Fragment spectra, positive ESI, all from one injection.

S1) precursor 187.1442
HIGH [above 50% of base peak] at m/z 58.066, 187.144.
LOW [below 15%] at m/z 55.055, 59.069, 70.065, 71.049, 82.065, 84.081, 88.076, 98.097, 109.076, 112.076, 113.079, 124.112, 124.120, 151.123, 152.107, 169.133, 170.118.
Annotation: The ion is C9H19N2O2+. Confidence 0.99. RT = 0.3 min.
Peak assignments: 58.066: C3H8N+ loss of C6H11NO2; 70.065: C4H8N+ loss of C5H11NO2; 71.049: C4H7O+ loss of C5H12N2O; 88.076: C4H10NO+ loss of C5H9NO; 98.097: C6H12N+ loss of C3H7NO2; 112.076: C6H10NO+ loss of C3H9NO; 124.112: C8H14N+ loss of CH5NO2; 151.123: C9H15N2+ loss of 2 H2O; 152.107: C9H14NO+ loss of H2O + NH3; 169.133: C9H17N2O+ loss of H2O; 187.144: precursor

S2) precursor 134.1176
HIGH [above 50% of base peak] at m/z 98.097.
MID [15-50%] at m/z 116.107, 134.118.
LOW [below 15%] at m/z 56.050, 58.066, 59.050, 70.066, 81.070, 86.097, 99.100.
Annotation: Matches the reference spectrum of Diisopropanolamine. Formula C6H15NO2, ion [M+H]+, structure CC(O)CNCC(C)O. RT = 0.3 min.
Peak assignments: 56.050: C3H6N+ loss of C3H10O2; 58.066: C3H8N+ loss of C3H8O2; 59.050: C3H7O+ loss of C3H9NO; 70.066: C4H8N+ loss of C2H8O2; 81.070: C6H9+ loss of 2 H2O + NH3; 98.097: C6H12N+ loss of 2 H2O; 116.107: C6H14NO+ loss of H2O; 134.118: precursor

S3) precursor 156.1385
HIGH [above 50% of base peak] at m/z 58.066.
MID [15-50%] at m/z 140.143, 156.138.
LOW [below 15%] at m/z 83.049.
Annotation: The ion is C9H18NO+. Possibly formed in the source. Confidence 1.00. RT = 0.3 min.
Peak assignments: 58.066: C3H8N+ loss of C6H10O; 83.049: C5H7O+ loss of C4H11N; 156.138: precursor

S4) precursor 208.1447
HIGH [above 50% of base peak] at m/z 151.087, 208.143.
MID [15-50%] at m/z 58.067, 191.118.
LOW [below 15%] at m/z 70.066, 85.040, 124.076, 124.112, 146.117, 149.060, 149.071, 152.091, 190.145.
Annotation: The ion is C11H18N3O+. Confidence 0.99. RT = 0.3 min.
Peak assignments: 85.040: C3H5N2O+ loss of C8H13N; 124.112: C8H14N+ loss of C3H4N2O; 149.071: C8H9N2O+ loss of C3H9N; 151.087: C8H11N2O+ loss of C3H7N; 191.118: C11H15N2O+ loss of NH3; 208.143: precursor

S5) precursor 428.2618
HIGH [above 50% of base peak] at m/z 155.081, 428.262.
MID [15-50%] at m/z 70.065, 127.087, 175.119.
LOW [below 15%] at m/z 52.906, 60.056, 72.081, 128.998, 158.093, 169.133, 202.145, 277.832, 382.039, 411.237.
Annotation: C18H34N7O5+; most likely C18H33N7O5 as [M+H]+. No structure assigned. Likely class: Polypeptides. Confidence 0.97. RT = 0.3 min.
Peak assignments: 70.065: C4H8N+; 72.081: C4H10N+; 127.087: C6H11N2O+; 155.081: C7H11N2O2+; 158.093: C6H12N3O2+; 169.133: C9H17N2O+; 175.119: C6H15N4O2+; 202.145: C10H20NO3+; 411.237: C18H31N6O5+ loss of NH3; 428.262: precursor

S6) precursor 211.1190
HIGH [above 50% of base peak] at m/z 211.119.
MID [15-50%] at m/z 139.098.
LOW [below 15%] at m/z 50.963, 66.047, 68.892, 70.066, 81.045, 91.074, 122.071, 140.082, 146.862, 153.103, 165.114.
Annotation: C9H15N4O2+; most likely C9H14N4O2 as [M+H]+. No structure assigned. Likely class: Diazines. Confidence 0.93. RT = 0.3 min.
Peak assignments: 70.066: C4H8N+ loss of C5H7N3O2; 81.045: C4H5N2+ loss of C5H10N2O2; 122.071: C6H8N3+ loss of C3H7NO2; 139.098: C6H11N4+ loss of C3H4O2; 140.082: C6H10N3O+ loss of C3H5NO; 153.103: C8H13N2O+ loss of CH2N2O; 165.114: C8H13N4+ loss of CH2O2; 211.119: precursor
Chance of each structure for C9H14N4O2 [M+H]+: Cc1ncc(CNC(=O)C(C)O)c(N)n1 (in silico) 0.19; something else 0.81

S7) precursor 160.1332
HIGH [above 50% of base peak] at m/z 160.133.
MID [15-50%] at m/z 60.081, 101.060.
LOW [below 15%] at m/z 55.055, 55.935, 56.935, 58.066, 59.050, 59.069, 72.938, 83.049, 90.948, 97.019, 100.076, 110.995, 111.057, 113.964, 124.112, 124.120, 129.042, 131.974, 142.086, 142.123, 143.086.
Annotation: The ion is C8H18NO2+. Confidence 1.00. RT = 0.3 min.
Peak assignments: 55.055: C4H7+ loss of C4H11NO2; 58.066: C3H8N+ loss of C5H10O2; 60.081: C3H10N+ loss of C5H8O2; 83.049: C5H7O+ loss of C3H11NO; 100.076: C5H10NO+ loss of C3H8O; 101.060: C5H9O2+ loss of C3H9N; 142.123: C8H16NO+ loss of H2O; 160.133: precursor

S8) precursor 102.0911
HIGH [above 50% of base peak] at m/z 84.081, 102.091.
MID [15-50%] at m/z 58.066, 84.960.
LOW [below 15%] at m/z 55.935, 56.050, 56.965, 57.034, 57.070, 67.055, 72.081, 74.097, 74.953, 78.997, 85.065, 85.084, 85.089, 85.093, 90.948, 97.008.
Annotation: The ion is C5H12NO+. Confidence 0.99. RT = 0.3 min.
Peak assignments: 56.050: C3H6N+ loss of C2H6O; 57.070: C4H9+ loss of CH3NO; 58.066: C3H8N+ loss of C2H4O; 67.055: C5H7+ loss of H2O + NH3; 72.081: C4H10N+ loss of CH2O; 74.097: C4H12N+ loss of CO; 84.081: C5H10N+ loss of H2O; 85.065: C5H9O+ loss of NH3; 102.091: precursor

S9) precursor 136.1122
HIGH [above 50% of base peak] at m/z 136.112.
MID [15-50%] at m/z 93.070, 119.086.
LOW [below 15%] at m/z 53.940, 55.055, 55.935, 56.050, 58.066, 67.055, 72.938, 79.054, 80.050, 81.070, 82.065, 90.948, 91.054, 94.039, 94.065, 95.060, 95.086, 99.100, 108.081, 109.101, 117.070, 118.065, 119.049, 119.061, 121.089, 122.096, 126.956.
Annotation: The ion is C9H14N+. Confidence 0.99. RT = 0.4 min.
Peak assignments: 55.055: C4H7+ loss of C5H7N; 56.050: C3H6N+ loss of C6H8; 58.066: C3H8N+ loss of C6H6; 67.055: C5H7+ loss of C4H7N; 79.054: C6H7+ loss of C3H7N; 80.050: C5H6N+ loss of C4H8; 81.070: C6H9+ loss of C3H5N; 82.065: C5H8N+ loss of C4H6; 91.054: C7H7+ loss of C2H7N; 93.070: C7H9+ loss of C2H5N; 94.065: C6H8N+ loss of C3H6; 95.086: C7H11+ loss of C2H3N; 108.081: C7H10N+ loss of C2H4; 109.101: C8H13+ loss of HCN; 119.086: C9H11+ loss of NH3; 121.089: C8H11N+•; 122.096: C8H12N+ loss of CH2; 136.112: precursor

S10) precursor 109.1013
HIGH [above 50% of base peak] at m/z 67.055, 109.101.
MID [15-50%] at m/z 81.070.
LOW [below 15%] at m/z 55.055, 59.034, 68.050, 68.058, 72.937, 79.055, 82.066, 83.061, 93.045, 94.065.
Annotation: The ion is C8H13+. Confidence 1.00. RT = 0.4 min.
Peak assignments: 55.055: C4H7+ loss of C4H6; 67.055: C5H7+ loss of C3H6; 79.055: C6H7+ loss of C2H6; 81.070: C6H9+ loss of C2H4; 109.101: precursor

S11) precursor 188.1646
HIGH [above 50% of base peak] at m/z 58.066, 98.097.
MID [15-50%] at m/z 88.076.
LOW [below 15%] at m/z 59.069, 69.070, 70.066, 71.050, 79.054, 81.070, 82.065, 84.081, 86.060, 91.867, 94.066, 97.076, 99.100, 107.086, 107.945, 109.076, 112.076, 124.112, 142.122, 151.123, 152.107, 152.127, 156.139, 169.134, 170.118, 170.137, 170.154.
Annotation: The ion is C10H22NO2+. Confidence 0.98. RT = 0.4 min.
Peak assignments: 58.066: C3H8N+ loss of C7H14O2; 70.066: C4H8N+ loss of C6H14O2; 79.054: C6H7+ loss of C4H15NO2; 82.065: C5H8N+ loss of C5H14O2; 86.060: C4H8NO+ loss of C6H14O; 88.076: C4H10NO+ loss of C6H12O; 98.097: C6H12N+ loss of C4H10O2; 107.086: C8H11+ loss of C2H11NO2; 124.112: C8H14N+ loss of C2H8O2; 170.154: C10H20NO+ loss of H2O

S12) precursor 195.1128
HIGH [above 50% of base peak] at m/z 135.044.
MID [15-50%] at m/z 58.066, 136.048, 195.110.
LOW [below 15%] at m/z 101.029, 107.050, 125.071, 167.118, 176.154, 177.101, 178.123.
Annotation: The ion is C10H15N2O2+. Confidence 0.99. RT = 0.4 min.
Peak assignments: 58.066: C3H8N+ loss of C7H7NO2; 107.050: C7H7O+ loss of C3H8N2O; 135.044: C8H7O2+ loss of C2H8N2; 167.118: C9H15N2O+ loss of CO

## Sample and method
Organism: Pseudomonas psychrophila
Mass spectrometer: Q Exactive
Preparation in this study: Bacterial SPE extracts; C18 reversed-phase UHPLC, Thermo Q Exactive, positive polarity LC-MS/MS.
Dose: 3 mM
Treatment: 3 mM iron added
Method: C18 RP, positive, Q Exactive
Title: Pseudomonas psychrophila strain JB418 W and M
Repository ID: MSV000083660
